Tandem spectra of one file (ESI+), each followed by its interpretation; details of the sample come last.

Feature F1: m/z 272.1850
INTENSE (>30%): 195.1379 [C12H19O2+],255.1584 [C14H23O4+] | MODERATE (5-30%): 57.0702 [C4H9+],70.0653,88.0756,102.0912,106.0861,109.1011 [C8H13+],196.1413,256.1617,256.2628 | FAINT (<5%): 71.0857,137.0962,139.0753 [C8H11O2+],149.1322,151.1481 [C11H19+],167.1429,193.1586
-> Ion formula C14H26NO4+; adduct and structure open. (p = 1.00). tR 245 s.

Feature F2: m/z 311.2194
INTENSE (>30%): 67.0544 [C5H7+],71.0494 [C4H7O+],71.0857 [C5H11+],81.0698 [C6H9+],83.0857 [C6H11+],93.0700 [C7H9+],95.0854 [C7H11+],99.0439 [C5H7O2+],99.0803 [C6H11O+],107.0854 [C8H11+],109.1012 [C8H13+],123.0803 [C8H11O+],125.0961,133.1029,149.0960 [C10H13O+],275.1998 [C18H27O2+],293.2104 [C18H29O3+],311.2235 [C18H31O4+ (precursor)]
-> Ion formula C18H31O4+; adduct and structure open. (p = 1.00). tR 262 s.

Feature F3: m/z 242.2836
INTENSE (>30%): 242.2839 [C16H36N+ (precursor)] | MODERATE (5-30%): 57.0703 [C4H9+],71.0857 [C5H11+],130.1591 [C8H20N+] | FAINT (<5%): 59.0498,69.0706 [C5H9+],71.0498,81.0705,95.0863,99.0814,107.0864,109.1016,123.0811,125.0968,132.0129,161.0978,177.9582,226.0836
-> Ion formula C16H36N+; adduct and structure open. Class: Organonitrogen compounds. (p = 1.00). tR 263 s.

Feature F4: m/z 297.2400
INTENSE (>30%): 67.0545 [C5H7+],69.0702 [C5H9+],71.0858 [C5H11+],81.0699 [C6H9+],83.0856 [C6H11+],93.0698 [C7H9+],95.0854 [C7H11+],99.0803 [C6H11O+],109.1011 [C8H13+],121.1026,123.0805 [C8H11O+],123.1168 [C9H15+],125.0976,279.2000,279.2355 | MODERATE (5-30%): 57.0707 [C4H9+],133.1015 [C10H13+],135.1169 [C10H15+]
-> Ion formula C18H33O3+; adduct and structure open. (p = 0.99). tR 266 s.

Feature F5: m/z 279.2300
INTENSE (>30%): 67.0545 [C5H7+],69.0702 [C5H9+],81.0699 [C6H9+],93.0698 [C7H9+],95.0854 [C7H11+],107.0856 [C8H11+],109.1011 [C8H13+],119.0855 [C9H11+],121.1012 [C9H13+],123.1183,149.0233,204.0442,214.9228 | MODERATE (5-30%): 71.0857 [C5H11+],99.0814 [C6H11O+],133.1012 [C10H13+],135.1169 [C10H15+],147.1170 [C11H15+]
-> Ion formula C18H31O2+; adduct and structure open. (p = 1.00). tR 267 s.

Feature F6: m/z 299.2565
INTENSE (>30%): 57.0703 [C4H9+],67.0545 [C5H7+],69.0701 [C5H9+],71.0857 [C5H11+],81.0699 [C6H9+],83.0856 [C6H11+],85.1012 [C6H13+],95.0854 [C7H11+],97.1011 [C7H13+],109.1012 [C8H13+],270.2786,282.2784,299.2567 [C18H35O3+ (precursor)] | MODERATE (5-30%): 55.0546 [C4H7+],60.0447,111.1168 [C8H15+],121.1011 [C9H13+],123.1170 [C9H15+]
-> Ion formula C18H35O3+; adduct and structure open. (p = 1.00). tR 298 s.

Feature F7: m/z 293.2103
INTENSE (>30%): 95.0491 [C6H7O+],95.0854 [C7H11+],151.1118 [C10H15O+],277.2198,293.2097 [C18H29O3+ (precursor)] | MODERATE (5-30%): 67.0546 [C5H7+],71.0857 [C5H11+],81.0700 [C6H9+],93.0699 [C7H9+],99.0804 [C6H11O+],107.0855 [C8H11+],109.1013 [C8H13+],119.0858 [C9H11+],123.0805 [C8H11O+],125.0963,133.1013 [C10H13+],275.2001 [C18H27O2+],277.1839
-> Ion formula C18H29O3+; adduct and structure open. (p = 1.00). tR 299 s.

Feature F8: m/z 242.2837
INTENSE (>30%): 57.0703 [C4H9+],242.2839 [C16H36N+ (precursor)] | MODERATE (5-30%): 71.0857 [C5H11+],85.1012 [C6H13+] | FAINT (<5%): 58.0740,59.0496,69.0707 [C5H9+],72.0896,81.0699,83.0862 [C6H11+],86.1054,95.0864,97.1020 [C7H13+],107.0863,109.1012,123.1183,165.1660,225.1848
-> Ion formula C16H36N+; adduct and structure open. Class: Organonitrogen compounds. (p = 1.00). tR 305 s.

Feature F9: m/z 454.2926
INTENSE (>30%): 313.2726 [C19H37O3+] | MODERATE (5-30%): 57.0703 [C4H9+],62.0604 [C2H8NO+],71.0858 [C5H11+],85.1011 [C6H13+],95.0854 [C7H11+],155.0103 [C3H8O5P+],282.2783 [C18H36NO+],314.2759 | FAINT (<5%): 81.0699,83.0857,109.1011,239.2362,283.2815,313.2382 [C18H33O4+],393.2396
-> lysophosphatidylethanolamine; LPE 16:0; C21H44NO7P; [M+H]+. tR 306 s.

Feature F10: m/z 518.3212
INTENSE (>30%): 104.1070 [C5H14NO+],459.2482 [C21H41NaO7P+] | MODERATE (5-30%): 86.0964 [C5H12N+],105.1103,146.9818 [C2H5NaO4P+],184.0734,313.2728 [C19H37O3+],460.2517,518.3224 [C24H50NNaO7P+ (precursor)] | FAINT (<5%): 57.0703 [C4H9+],71.0858 [C5H11+],81.0700 [C6H9+],83.0856 [C6H11+],95.0855 [C7H11+],109.1011 [C8H13+],125.0963,127.0866,207.0529
-> [M+Na]+ of LPC 16:0, C24H50NO7P; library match, given at the level the spectrum supports. (lysophosphatidylcholine). tR 307 s.

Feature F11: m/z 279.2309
INTENSE (>30%): 67.0545 [C5H7+],81.0700 [C6H9+],95.0854 [C7H11+],109.1012 [C8H13+] | MODERATE (5-30%): 69.0701 [C5H9+],82.0733,83.0855 [C6H11+],93.0698 [C7H9+],96.0887,107.0855 [C8H11+],121.1012 [C9H13+],123.1168 [C9H15+],135.1169 [C10H15+],137.1326 [C10H17+],149.0234,173.1325,223.0753,279.2310 [C18H31O2+ (precursor)]
-> Ion formula C18H31O2+; adduct and structure open. (p = 1.00). tR 309 s.

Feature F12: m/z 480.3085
INTENSE (>30%): 62.0604 [C2H8NO+],339.2891 [C21H39O3+] | MODERATE (5-30%): 69.0701 [C5H9+],81.0700 [C6H9+],83.0855 [C6H11+],95.0854 [C7H11+],97.1011 [C7H13+],104.1069,121.1012 [C9H13+],155.0103 [C3H8O5P+],308.2939 [C20H38NO+],340.2925 | FAINT (<5%): 55.0547,57.0703,67.0545 [C5H7+],109.1012 [C8H13+],135.1170,265.2519 [C18H33O+]
-> Level 3: LPE 18:1 | C23H46NO7P | [M+H]+. tR 310 s.

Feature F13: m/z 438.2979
INTENSE (>30%): 266.2837 [C18H36N+],284.2940 [C18H38NO+] | MODERATE (5-30%): 84.0808 [C5H10N+],155.0103 [C3H8O5P+],267.2870,285.2974,364.2607 [C18H39NO4P+],420.2872 [C21H43NO5P+],421.2908,438.2978 [C21H45NO6P+ (precursor)] | FAINT (<5%): 58.0656,62.0604,69.0701,71.0858,83.0855 [C6H11+],97.1011 [C7H13+],98.9842 [H4O4P+],142.0264 [C2H9NO4P+]
-> Tentative: LPE O-16:1 (C21H44NO6P, [M+H]+). tR 310 s.

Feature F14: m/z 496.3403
INTENSE (>30%): 104.1070 [C5H14NO+],184.0735 [C5H15NO4P+] | MODERATE (5-30%): 57.0703 [C4H9+],71.0857 [C5H11+],81.0700 [C6H9+],83.0856 [C6H11+],86.0965 [C5H12N+],88.0393 [C3H6NO2+],95.0855 [C7H11+],97.1012 [C7H13+],102.0550 [C4H8NO2+],109.1012 [C8H13+],125.0000 [C2H6O4P+],125.0962,155.0103 [C3H8O5P+],185.0768,313.2727 [C19H37O3+],496.3410 [C24H51NO7P+ (precursor)]
-> Level 3: LPC 16:0 | C24H50NO7P | [M+H]+. The spectrum gives chain length, not branching or attachment site. tR 315 s.

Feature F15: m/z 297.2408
INTENSE (>30%): 67.0545 [C5H7+],81.0699 [C6H9+],95.0854 [C7H11+],109.1012 [C8H13+],169.1222 [C10H17O2+],279.2310 [C18H31O2+] | MODERATE (5-30%): 57.0703 [C4H9+],69.0701 [C5H9+],71.0857 [C5H11+],83.0855 [C6H11+],91.0540 [C7H7+],93.0698 [C7H9+],97.1011 [C7H13+],107.0855 [C8H11+],121.1012 [C9H13+],123.1168 [C9H15+],125.0961,135.1169 [C10H15+]
-> Ion formula C18H33O3+; adduct and structure open. (p = 1.00). tR 317 s.

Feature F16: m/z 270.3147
INTENSE (>30%): 57.0703 [C4H9+],270.3149 [C18H40N+ (precursor)] | MODERATE (5-30%): 71.0857 [C5H11+],85.1012 [C6H13+],95.0854 | FAINT (<5%): 58.0736,67.0545,69.0701 [C5H9+],72.0890,81.0700,83.0856 [C6H11+],97.1012 [C7H13+],109.1012,123.1168,133.1012,147.1172,217.1951,235.2054
-> Ion formula C18H40N+; adduct and structure open. Class: Organonitrogen compounds. (p = 1.00). tR 318 s.

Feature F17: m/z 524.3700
INTENSE (>30%): 184.0733 [C5H15NO4P+] | MODERATE (5-30%): 86.0964 [C5H12N+],88.0392 [C3H6NO2+],104.1069 [C5H14NO+],185.0769,227.2003 [C14H27O2+],339.2889 [C21H39O3+] | FAINT (<5%): 81.0699,95.0854 [C7H11+],97.1011,106.0498,109.1011,124.9998 [C2H6O4P+],125.0961,155.0102,189.1121,227.1276 [C12H19O4+],245.1377
-> [M+H]+ of LPC 18:0, C26H54NO7P (rule-based lipid annotation). The spectrum gives chain length, not branching or attachment site. tR 319 s.

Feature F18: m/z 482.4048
INTENSE (>30%): 57.0703 [C4H9+],71.0857 [C5H11+],89.0596,133.0860 | MODERATE (5-30%): 85.1012 [C6H13+],177.1121,283.1741 [C12H27O7+],341.3046,465.3786 [C25H53O7+],466.3817 | FAINT (<5%): 69.0701 [C5H9+],83.0855 [C6H11+],90.0629,97.1011,99.1167 [C7H15+],113.1324,134.0892,447.3478
-> Ion C25H56NO7+, likely [M+NH4]+ of C25H52O7; structure open. Class: Organooxygen compounds. (p = 1.00). tR 327 s.
Ranked candidates for C25H52O7 [M+NH4]+: CCCCCCCCCCCCCOCCOCCOCCOCCOCCOCCO, p=0.30; CC(C)CCCCCCCCCCOCCOCCOCCOCCOCCOCCO, p=0.11; not listed, p=0.59

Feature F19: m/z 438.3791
INTENSE (>30%): 57.0703 [C4H9+],71.0857 [C5H11+],85.1012 [C6H13+],89.0596,133.0860,239.1485 [C10H23O6+] | MODERATE (5-30%): 69.0701 [C5H9+],151.0965 [C6H15O4+],177.1120,240.1518,421.3521 [C23H49O6+],422.3555 | FAINT (<5%): 90.0629,97.1010,99.1167 [C7H15+],111.1168,113.1324,134.0894
-> Ion C23H52NO6+, likely [M+NH4]+ of C23H48O6; structure open. Class: Organooxygen compounds. (p = 0.98). tR 327 s.
Ranked candidates for C23H48O6 [M+NH4]+: 2-[2-[2-[2-(2-tridecoxyethoxy)ethoxy]ethoxy]ethoxy]ethanol, CCCCCCCCCCCCCOCCOCCOCCOCCOCCO, p=0.30; not listed, p=0.70

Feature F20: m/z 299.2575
INTENSE (>30%): 55.0546 [C4H7+],57.0703 [C4H9+],62.0604,67.0545 [C5H7+],69.0701 [C5H9+],71.0857 [C5H11+],81.0699 [C6H9+],83.0855 [C6H11+],95.0854 [C7H11+],97.1011 [C7H13+],109.1011 [C8H13+],111.1167 [C8H15+],123.1168 [C9H15+],245.2257 [C18H29+] | MODERATE (5-30%): 85.1011 [C6H13+],133.1012 [C10H13+],147.1168 [C11H15+],263.2363 [C18H31O+]
-> Ion formula C18H35O3+; adduct and structure open. (p = 1.00). tR 328 s.

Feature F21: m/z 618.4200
INTENSE (>30%): 71.0857 [C5H11+],73.0286 [C3H5O2+],89.0596 [C4H9O2+] | MODERATE (5-30%): 57.0702 [C4H9+],81.0699,85.1011 [C6H13+],87.0440 [C4H7O2+],93.0698 [C7H9+],95.0853,109.1012,121.0647 [C8H9O+],125.0960,133.0860 [C6H13O3+],147.0804 [C10H11O+],165.0910 [C10H13O2+],247.2052 [C17H27O+],291.2310 [C19H31O2+],618.4167 [C32H60NO10+ (precursor)]
-> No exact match. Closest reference: Nonoxynol-9, CCCCCCCCCc1ccc(OCCOCCOCCOCCOCCOCCOCCOCCOCCO)cc1 ([M+NH4]+ 634.4525), shifted by -16.0313 (-CH4). Formula C32H56O10, [M+NH4]+. The scaffold is a hypothesis. tR 329 s.

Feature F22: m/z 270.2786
INTENSE (>30%): 270.2786 [C17H36NO+ (precursor)] | MODERATE (5-30%): 57.0703 [C4H9+],71.0857 [C5H11+],158.1539 [C9H20NO+],228.2321 [C14H30NO+],229.2350 | FAINT (<5%): 60.0453 [C2H6NO+],69.0701 [C5H9+],81.0707 [C6H9+],83.0863 [C6H11+],85.1021 [C6H13+],88.0764 [C4H10NO+],95.0862 [C7H11+],102.0912 [C5H12NO+],109.1022 [C8H13+],116.1081 [C6H14NO+],135.1183,159.1591
-> Ion C17H36NO+, likely [M+H]+ of C17H35NO; structure open. (p = 0.95). tR 338 s.

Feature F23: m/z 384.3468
INTENSE (>30%): 83.0855 [C6H11+],97.1011 [C7H13+],338.3407 [C22H44NO+] | MODERATE (5-30%): 57.0703 [C4H9+],69.0701 [C5H9+],71.0857 [C5H11+],81.0699 [C6H9+],85.1011 [C6H13+],95.0855 [C7H11+],100.0755 [C5H10NO+],109.1013 [C8H13+],111.1167 [C8H15+],121.1010 [C9H13+],135.1169 [C10H15+],149.1325 [C11H17+],303.3033 [C22H39+],321.3141 [C22H41O+],339.3443
-> Ion C23H46NO3+, likely [M+H]+ of C23H45NO3; structure open. (p = 0.95). tR 344 s.
Ranked candidates for C23H45NO3 [M+H]+: 23-amino-23-oxotricosanoic acid, NC(=O)CCCCCCCCCCCCCCCCCCCCCC(=O)O, p=0.14; not listed, p=0.86

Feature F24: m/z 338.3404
INTENSE (>30%): 57.0703 [C4H9+],69.0701 [C5H9+],71.0858 [C5H11+],81.0699 [C6H9+],83.0855 [C6H11+],95.0854 [C7H11+],97.1011 [C7H13+],109.1012 [C8H13+],111.1167 [C8H15+],121.1010 [C9H13+],135.1170 [C10H15+],321.3145 [C22H41O+],338.3411 [C22H44NO+ (precursor)] | MODERATE (5-30%): 55.0547 [C4H7+],100.0757 [C5H10NO+],114.0913 [C6H12NO+],149.1324 [C11H17+],303.3034 [C22H39+]
-> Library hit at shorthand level: FA 22:1 amide | C22H43NO | [M+H]+. The chain is known only by its carbons and double bonds. (fatty acid amide). tR 358 s.

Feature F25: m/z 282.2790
INTENSE (>30%): 69.0706 [C5H9+],83.0862 [C6H11+],282.2779 [C18H36NO+ (precursor)] | MODERATE (5-30%): 55.0549 [C4H7+],57.0705 [C4H9+],59.0499 [C3H7O+],60.0451 [C2H6NO+],81.0703 [C6H9+],89.0607,90.9773,95.0862 [C7H11+],97.1019 [C7H13+],103.0762,109.1020 [C8H13+],111.1176 [C8H15+],121.1029,147.0037,240.2711
-> Ion formula C18H36NO+; adduct and structure open. (p = 1.00). tR 408 s.
Ranked candidates: CCCCCCC=CCCCCCCCCNC(C)=O as [M+H]+ (in silico), p=0.08; N-[(2S,3R)-3-hydroxyhexadecan-2-yl]acetamide, CCCCCCCCCCCCCC(O)C(C)NC(C)=O as [M+H-H2O]+, p=0.04; not listed, p=0.88

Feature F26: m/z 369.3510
INTENSE (>30%): 81.0699 [C6H9+],83.0855 [C6H11+],95.0855 [C7H11+],109.1013 [C8H13+],135.1167 [C10H15+],147.1167 [C11H15+],161.1322 [C12H17+],175.1484 [C13H19+],369.3512 [C27H45+ (precursor)] | MODERATE (5-30%): 69.0705 [C5H9+],90.9765,97.1019 [C7H13+],107.0856 [C8H11+],121.1013 [C9H13+],123.1168 [C9H15+],133.1010 [C10H13+],149.1325 [C11H17+],215.1826
-> Ion formula C27H45+; adduct and structure open. Class: Steroids and steroid derivatives. (p = 1.00). tR 408 s.

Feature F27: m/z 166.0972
INTENSE (>30%): 124.0871 [C6H10N3+],125.0836,166.0973 [C8H12N3O+ (precursor)] | MODERATE (5-30%): 69.0455 [C3H5N2+],83.0612 [C4H7N2+],125.0727,148.0887 | FAINT (<5%): 59.0611 [C2H7N2+],84.9459,102.9568,107.0498,109.0772,116.9727,120.0818,122.0727,125.1087,125.9734,149.0837
-> Ion C8H12N3O+, likely [M+H]+ of C8H11N3O; structure open. (p = 0.88). tR 419 s.
Ranked candidates for C8H11N3O [M+H]+: N-(2,5-dimethylpyrimidin-4-yl)acetamide, CC(=O)Nc1nc(C)ncc1C (in silico), p=0.09; CC(=O)Nc1cnc(C)nc1C (in silico), p=0.04; CC(=O)Nc1nc(C)cnc1C (in silico), p=0.04; not listed, p=0.83

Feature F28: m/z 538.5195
INTENSE (>30%): 264.2680 [C18H34N+] | MODERATE (5-30%): 252.2682 [C17H34N+],265.2714,282.2781 [C18H36NO+] | FAINT (<5%): 82.0652,256.2636,264.2416,283.2812,520.5089
-> ceramide; Cer 18:1;O2/16:0; C34H67NO3; [M+H]+. Double-bond positions are not determined. tR 419 s.

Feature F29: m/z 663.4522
INTENSE (>30%): 57.0703,327.0772 [C18H16O4P+],383.1401 [C22H24O4P+],439.2029 [C26H32O4P+],495.2658 [C30H40O4P+],496.2693,551.3287 [C34H48O4P+] | MODERATE (5-30%): 328.0800,384.1431,440.2066,552.3326,607.3906 [C38H56O4P+],608.3945 [C38H57O4P+•] | FAINT (<5%): 147.1189,383.0931,495.1957,497.2845,663.4567 [C42H64O4P+ (precursor)]
-> [M+H]+, C42H63O4P, CC(C)(C)c1ccc(OP(=O)(Oc2ccc(C(C)(C)C)cc2C(C)(C)C)Oc2ccc(C(C)(C)C)cc2C(C)(C)C)c(C(C)(C)C)c1, Tris(2,4-di-tert-butylphenyl)phosphate [level 2]. tR 435 s.

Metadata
Source: Homo sapiens
Instrument: Q Exactive
Preparation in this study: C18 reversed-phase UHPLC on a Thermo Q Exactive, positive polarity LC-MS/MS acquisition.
Material: feces
Method: C18 RP-UHPLC, positive mode, Q Exactive
Project: ONR HumanStudy
Keywords: Sleep
